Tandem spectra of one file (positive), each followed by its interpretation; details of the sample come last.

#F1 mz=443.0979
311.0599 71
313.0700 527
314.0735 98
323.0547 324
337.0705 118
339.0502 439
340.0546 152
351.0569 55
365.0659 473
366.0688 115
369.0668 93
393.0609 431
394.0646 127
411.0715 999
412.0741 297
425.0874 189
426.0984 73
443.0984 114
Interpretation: Ion C22H19O10+, likely [M+H]+ of C22H18O10; structure open. tR 4.2 min.
Peak formulas, by exact mass: 313.0700: C17H13O6+ (C5H6O4 lost) | 323.0547: C18H11O6+ (C4H8O4 lost) | 337.0705: C19H13O6+ (C3H6O4 lost) | 339.0502: C18H11O7+ (C4H8O3 lost) | 365.0659: C20H13O7+ (C2H6O3 lost) | 393.0609: C21H13O8+ (CH6O2 lost) | 411.0715: C21H15O9+ (CH4O lost) | 425.0874: C22H17O9+ (H2O lost) | 443.0984: C22H19O10+ (precursor)

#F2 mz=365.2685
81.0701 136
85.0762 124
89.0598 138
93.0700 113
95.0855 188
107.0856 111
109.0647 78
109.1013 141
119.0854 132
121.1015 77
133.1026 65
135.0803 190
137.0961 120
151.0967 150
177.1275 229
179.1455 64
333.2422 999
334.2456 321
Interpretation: Ion C22H37O4+, likely [M+H]+ of C22H36O4; structure open. tR 5.7 min.
Peak formulas, by exact mass: 81.0701: C6H9+ | 93.0700: C7H9+ | 95.0855: C7H11+ | 107.0856: C8H11+ | 109.0647: C7H9O+ | 109.1013: C8H13+ | 119.0854: C9H11+ | 121.1015: C9H13+ | 135.0803: C9H11O+ | 137.0961: C9H13O+ | 151.0967: C6H15O4+ | 177.1275: C12H17O+ (C10H20O3 lost) | 333.2422: C21H33O3+ (CH4O lost)

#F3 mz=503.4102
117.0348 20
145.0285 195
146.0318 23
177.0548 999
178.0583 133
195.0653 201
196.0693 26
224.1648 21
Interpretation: Ion formula C32H55O4+; adduct and structure open. Class: Cinnamic acids and derivatives. tR 5.9 min.
Peak formulas, by exact mass: 145.0285: C9H5O2+ | 177.0548: C10H9O3+ | 195.0653: C10H11O4+

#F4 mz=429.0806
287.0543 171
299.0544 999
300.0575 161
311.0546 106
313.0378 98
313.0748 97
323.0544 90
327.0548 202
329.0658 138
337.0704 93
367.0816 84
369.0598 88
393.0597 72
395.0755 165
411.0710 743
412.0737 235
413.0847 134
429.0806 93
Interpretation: Ion C21H17O10+, likely [M+H]+ of C21H16O10; structure open. Class: Flavonoids. tR 3.0 min.
Peak formulas, by exact mass: 287.0543: C15H11O6+ (C6H6O4 lost) | 299.0544: C16H11O6+ (C5H6O4 lost) | 311.0546: C17H11O6+ (C4H6O4 lost) | 323.0544: C18H11O6+ (C3H6O4 lost) | 329.0658: C17H13O7+ (C4H4O3 lost) | 337.0704: C19H13O6+ (C2H4O4 lost) | 367.0816: C20H15O7+ (CH2O3 lost) | 369.0598: C19H13O8+ (C2H4O2 lost) | 393.0597: C21H13O8+ (2 H2O lost) | 411.0710: C21H15O9+ (H2O lost) | 429.0806: C21H17O10+ (precursor)

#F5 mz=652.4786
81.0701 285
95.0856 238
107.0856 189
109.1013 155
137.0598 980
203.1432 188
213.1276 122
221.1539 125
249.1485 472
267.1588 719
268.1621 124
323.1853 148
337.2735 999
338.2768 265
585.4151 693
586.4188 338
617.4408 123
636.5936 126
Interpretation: Ion C37H66NO8+, likely [M+NH4]+ of C37H62O8; structure open. tR 5.9 min.
Peak formulas, by exact mass: 81.0701: C6H9+ | 95.0856: C7H11+ | 107.0856: C8H11+ | 109.1013: C8H13+ | 137.0598: C8H9O2+ | 203.1432: C14H19O+ | 213.1276: C15H17O+ | 221.1539: C14H21O2+ | 249.1485: C15H21O3+ | 267.1588: C15H23O4+ | 323.1853: C18H27O5+ | 337.2735: C21H37O3+ | 585.4151: C36H57O6+ (CH9NO2 lost) | 617.4408: C37H61O7+ (H2O + NH3 lost)

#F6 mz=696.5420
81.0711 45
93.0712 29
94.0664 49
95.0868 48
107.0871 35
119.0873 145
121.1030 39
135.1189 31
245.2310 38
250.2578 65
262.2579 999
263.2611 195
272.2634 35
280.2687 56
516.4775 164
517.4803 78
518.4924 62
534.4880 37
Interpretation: [M+H]+ of HexCer 34:3;O2, C40H73NO8; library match, given at the level the spectrum supports. tR 6.3 min.
Peak formulas, by exact mass: 516.4775: C34H62NO2+ (C6H12O6 lost) | 518.4924: C34H64NO2+ (C6H10O6 lost)

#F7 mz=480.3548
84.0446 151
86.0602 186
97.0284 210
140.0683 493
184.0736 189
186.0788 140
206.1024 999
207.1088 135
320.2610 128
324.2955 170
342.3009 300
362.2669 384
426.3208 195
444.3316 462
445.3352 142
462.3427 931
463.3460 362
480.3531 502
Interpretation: Ion C24H50NO8+, likely [M+H]+ of C24H49NO8; structure open. tR 4.8 min.
Peak formulas, by exact mass: 84.0446: C4H6NO+ | 86.0602: C4H8NO+ | 97.0284: C5H5O2+ | 184.0736: C9H12O4+• | 206.1024: C8H16NO5+ | 342.3009: C20H40NO3+ (C4H10O5 lost) | 426.3208: C24H44NO5+ (3 H2O lost) | 444.3316: C24H46NO6+ (2 H2O lost) | 462.3427: C24H48NO7+ (H2O lost) | 480.3531: C24H50NO8+ (precursor)

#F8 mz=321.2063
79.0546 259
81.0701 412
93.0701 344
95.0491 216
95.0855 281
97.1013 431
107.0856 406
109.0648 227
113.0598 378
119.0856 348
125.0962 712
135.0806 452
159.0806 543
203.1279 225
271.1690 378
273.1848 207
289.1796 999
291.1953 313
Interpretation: Ion C19H29O4+, likely [M+H]+ of C19H28O4; structure open. tR 5.1 min.
Peak formulas, by exact mass: 79.0546: C6H7+ | 81.0701: C6H9+ | 93.0701: C7H9+ | 95.0491: C6H7O+ | 95.0855: C7H11+ | 97.1013: C7H13+ | 107.0856: C8H11+ | 109.0648: C7H9O+ | 113.0598: C6H9O2+ | 119.0856: C9H11+ | 125.0962: C8H13O+ (C11H16O3 lost) | 135.0806: C9H11O+ (C10H18O3 lost) | 159.0806: C11H11O+ (C8H18O3 lost) | 203.1279: C10H19O4+ (C9H10 lost) | 271.1690: C18H23O2+ (CH6O2 lost) | 273.1848: C18H25O2+ (CH4O2 lost) | 289.1796: C18H25O3+ (CH4O lost) | 291.1953: C18H27O3+ (CH2O lost)

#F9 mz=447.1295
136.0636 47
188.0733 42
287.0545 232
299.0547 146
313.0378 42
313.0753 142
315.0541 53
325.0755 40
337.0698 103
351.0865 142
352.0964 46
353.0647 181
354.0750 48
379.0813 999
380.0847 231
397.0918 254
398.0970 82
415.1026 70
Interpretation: Ion C22H23O10+, likely [M+H]+ of C22H22O10; structure open. tR 3.5 min.
Peak formulas, by exact mass: 287.0545: C15H11O6+ (C7H12O4 lost) | 299.0547: C16H11O6+ (C6H12O4 lost) | 337.0698: C19H13O6+ (C3H10O4 lost) | 351.0865: C20H15O6+ (C2H8O4 lost) | 353.0647: C19H13O7+ (C3H10O3 lost) | 379.0813: C21H15O7+ (CH8O3 lost) | 397.0918: C21H17O8+ (CH6O2 lost) | 415.1026: C21H19O9+ (CH4O lost)

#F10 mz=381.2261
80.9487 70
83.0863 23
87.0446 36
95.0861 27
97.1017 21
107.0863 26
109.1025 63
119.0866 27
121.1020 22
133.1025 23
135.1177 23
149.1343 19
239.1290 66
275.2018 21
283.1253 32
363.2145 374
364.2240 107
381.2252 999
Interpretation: Ion C21H33O6+; neutral C21H32O6, RDBE 6; structure open. tR 4.3 min.
Peak formulas, by exact mass: 83.0863: C6H11+ | 87.0446: C4H7O2+ | 95.0861: C7H11+ | 97.1017: C7H13+ | 107.0863: C8H11+ | 119.0866: C9H11+ | 121.1020: C9H13+ | 135.1177: C10H15+ | 239.1290: C13H19O4+ (C8H14O2 lost) | 275.2018: C18H27O2+ (C3H6O4 lost) | 363.2145: C21H31O5+ (H2O lost) | 364.2240: C21H32O5+• | 381.2252: C21H33O6+ (precursor)

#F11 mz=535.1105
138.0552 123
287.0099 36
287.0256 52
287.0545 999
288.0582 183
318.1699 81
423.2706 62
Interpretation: Ion formula C24H23O14+; adduct and structure open. Class: Flavonoids. tR 3.7 min.
Peak formulas, by exact mass: 287.0256: C7H11O12+ | 287.0545: C15H11O6+

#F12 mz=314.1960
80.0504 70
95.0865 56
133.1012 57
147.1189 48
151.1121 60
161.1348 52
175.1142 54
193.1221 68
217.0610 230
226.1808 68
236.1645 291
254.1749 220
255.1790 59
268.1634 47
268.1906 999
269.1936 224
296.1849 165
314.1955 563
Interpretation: Best ion formula, uncertain: C16H28NO5+. tR 3.1 min.
Peak formulas, by exact mass: 80.0504: C5H6N+ | 95.0865: C7H11+ | 133.1012: C10H13+ (C6H15NO5 lost) | 151.1121: C10H15O+ (C6H13NO4 lost) | 193.1221: C12H17O2+ (C4H11NO3 lost) | 226.1808: C13H24NO2+ (C3H4O3 lost) | 236.1645: C14H22NO2+ (C2H6O3 lost) | 254.1749: C14H24NO3+ (C2H4O2 lost) | 268.1906: C15H26NO3+ (CH2O2 lost) | 296.1849: C16H26NO4+ (H2O lost) | 314.1955: C16H28NO5+ (precursor)

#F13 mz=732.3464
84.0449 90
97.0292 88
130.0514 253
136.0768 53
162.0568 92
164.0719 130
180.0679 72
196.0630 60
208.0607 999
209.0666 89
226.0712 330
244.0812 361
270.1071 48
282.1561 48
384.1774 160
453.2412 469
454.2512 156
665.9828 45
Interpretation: C39H45F3N7O4+ fits the precursor and fragments; [M+H]+ of C39H44F3N7O4. Structure not assigned. tR 3.9 min.
Peak formulas, by exact mass: 84.0449: C4H6NO+ | 162.0568: C6H9FNO3+ | 164.0719: C6H11FNO3+ | 244.0812: C9H9F3N5+

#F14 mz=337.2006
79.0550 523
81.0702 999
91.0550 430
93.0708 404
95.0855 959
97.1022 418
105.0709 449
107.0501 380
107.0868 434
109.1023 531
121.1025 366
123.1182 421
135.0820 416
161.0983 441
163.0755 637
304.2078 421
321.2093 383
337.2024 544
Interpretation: Formula only (level 4): C19H28O5, [M+H]+. tR 4.8 min.
Peak formulas, by exact mass: 79.0550: C6H7+ | 81.0702: C6H9+ | 91.0550: C7H7+ | 93.0708: C7H9+ | 95.0855: C7H11+ | 97.1022: C7H13+ | 105.0709: C8H9+ | 107.0501: C7H7O+ | 109.1023: C8H13+ | 163.0755: C10H11O2+ (C9H18O3 lost) | 337.2024: C19H29O5+ (precursor)

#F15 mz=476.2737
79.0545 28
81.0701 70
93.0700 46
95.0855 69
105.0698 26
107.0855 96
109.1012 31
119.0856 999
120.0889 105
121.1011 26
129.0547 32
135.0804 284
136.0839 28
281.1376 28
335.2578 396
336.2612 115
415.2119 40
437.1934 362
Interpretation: Ion formula C23H43NO7P+; adduct and structure open. Class: Glycerophospholipids. tR 4.8 min.
Peak formulas, by exact mass: 81.0701: C6H9+ | 93.0700: C7H9+ | 95.0855: C7H11+ | 107.0855: C8H11+ | 119.0856: C9H11+ | 135.0804: C9H11O+ | 335.2578: C21H35O3+ (C2H8NO4P lost)

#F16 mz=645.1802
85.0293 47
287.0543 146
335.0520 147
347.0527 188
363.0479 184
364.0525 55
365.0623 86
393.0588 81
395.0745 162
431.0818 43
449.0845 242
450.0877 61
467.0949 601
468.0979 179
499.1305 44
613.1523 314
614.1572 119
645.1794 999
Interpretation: Ion C29H34NaO15+, likely [M+Na]+ of C29H34O15; structure open. Class: Flavonoids. tR 3.3 min.
Peak formulas, by exact mass: 85.0293: C4H5O2+ | 335.0520: C17H12NaO6+ | 347.0527: C18H12NaO6+ | 363.0479: C18H12NaO7+ | 365.0623: C18H14NaO7+ | 393.0588: C19H14NaO8+ | 449.0845: C22H18NaO9+ (C7H16O6 lost) | 467.0949: C22H20NaO10+ (C7H14O5 lost) | 613.1523: C28H30NaO14+ (CH4O lost) | 645.1794: C29H34NaO15+ (precursor)

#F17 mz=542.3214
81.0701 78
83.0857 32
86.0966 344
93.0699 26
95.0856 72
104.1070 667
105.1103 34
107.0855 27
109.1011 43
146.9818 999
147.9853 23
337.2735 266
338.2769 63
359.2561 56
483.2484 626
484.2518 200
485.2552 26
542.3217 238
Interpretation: Ion formula C26H50NNaO7P+; adduct and structure open. tR 5.0 min.
Peak formulas, by exact mass: 81.0701: C6H9+ | 86.0966: C5H12N+ | 95.0856: C7H11+ | 104.1070: C5H14NO+ | 109.1011: C8H13+ | 146.9818: C2H5NaO4P+ | 483.2484: C23H41NaO7P+ (C3H9N lost) | 542.3217: C26H50NNaO7P+ (precursor)

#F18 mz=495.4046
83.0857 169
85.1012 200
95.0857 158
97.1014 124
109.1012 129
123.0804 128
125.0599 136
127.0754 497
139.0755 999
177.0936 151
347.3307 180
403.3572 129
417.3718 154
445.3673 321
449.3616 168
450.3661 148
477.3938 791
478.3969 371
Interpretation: Ion formula C30H55O5+; adduct and structure open. tR 6.0 min.
Peak formulas, by exact mass: 83.0857: C6H11+ | 85.1012: C6H13+ | 95.0857: C7H11+ | 97.1014: C7H13+ | 109.1012: C8H13+ | 123.0804: C8H11O+ | 125.0599: C7H9O2+ | 127.0754: C7H11O2+ | 139.0755: C8H11O2+ | 347.3307: C24H43O+ (C6H12O4 lost) | 403.3572: C27H47O2+ (C3H8O3 lost) | 417.3718: C28H49O2+ (C2H6O3 lost) | 445.3673: C29H49O3+ (CH6O2 lost) | 449.3616: C28H49O4+ (C2H6O lost) | 477.3938: C30H53O4+ (H2O lost)

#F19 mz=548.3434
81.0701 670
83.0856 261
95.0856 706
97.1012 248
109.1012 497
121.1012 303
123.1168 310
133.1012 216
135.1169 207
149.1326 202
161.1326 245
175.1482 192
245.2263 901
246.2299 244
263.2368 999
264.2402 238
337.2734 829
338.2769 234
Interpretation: Ion C27H50NO10+, likely [M+NH4]+ of C27H46O10; structure open. Class: Fatty Acyls. tR 5.2 min.
Peak formulas, by exact mass: 81.0701: C6H9+ | 83.0856: C6H11+ | 95.0856: C7H11+ | 97.1012: C7H13+ | 109.1012: C8H13+ | 121.1012: C9H13+ | 123.1168: C9H15+ | 133.1012: C10H13+ | 135.1169: C10H15+ | 149.1326: C11H17+ | 161.1326: C12H17+ | 175.1482: C13H19+ | 245.2263: C18H29+ | 263.2368: C18H31O+ | 337.2734: C21H37O3+

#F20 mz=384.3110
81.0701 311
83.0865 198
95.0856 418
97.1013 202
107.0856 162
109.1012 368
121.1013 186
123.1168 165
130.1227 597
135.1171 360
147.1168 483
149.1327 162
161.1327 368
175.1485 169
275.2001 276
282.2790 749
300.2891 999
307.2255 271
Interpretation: Ion formula C22H42NO4+; adduct and structure open. tR 5.5 min.
Peak formulas, by exact mass: 81.0701: C6H9+ | 83.0865: C6H11+ | 95.0856: C7H11+ | 97.1013: C7H13+ | 107.0856: C8H11+ | 109.1012: C8H13+ | 121.1013: C9H13+ | 123.1168: C9H15+ | 135.1171: C10H15+ | 147.1168: C11H15+ | 149.1327: C11H17+ | 161.1327: C12H17+ | 175.1485: C13H19+ | 282.2790: C18H36NO+ (C4H6O3 lost) | 300.2891: C18H38NO2+ (C4H4O2 lost) | 307.2255: C19H31O3+ (C3H11NO lost)

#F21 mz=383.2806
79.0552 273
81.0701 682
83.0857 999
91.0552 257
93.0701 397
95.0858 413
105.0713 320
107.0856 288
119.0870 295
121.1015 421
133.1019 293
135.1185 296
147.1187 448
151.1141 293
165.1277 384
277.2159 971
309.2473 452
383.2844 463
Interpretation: Ion formula C22H39O5+; adduct and structure open. tR 4.6 min.
Peak formulas, by exact mass: 79.0552: C6H7+ | 81.0701: C6H9+ | 83.0857: C6H11+ | 91.0552: C7H7+ | 93.0701: C7H9+ | 95.0858: C7H11+ | 107.0856: C8H11+ | 121.1015: C9H13+ | 133.1019: C10H13+ | 165.1277: C11H17O+ | 277.2159: C18H29O2+ (C4H10O3 lost)

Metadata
Sample origin: Zea mays
Acquired on: Q-Exactive
Preparation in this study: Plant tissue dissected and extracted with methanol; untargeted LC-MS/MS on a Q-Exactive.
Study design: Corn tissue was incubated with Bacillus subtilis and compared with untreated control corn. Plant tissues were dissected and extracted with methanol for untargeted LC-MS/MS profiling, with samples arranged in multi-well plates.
Treatment: untreated control
Material: corn plant tissue
Extract: methanol
Data set: Corn-Bacillus Interaction V
Repository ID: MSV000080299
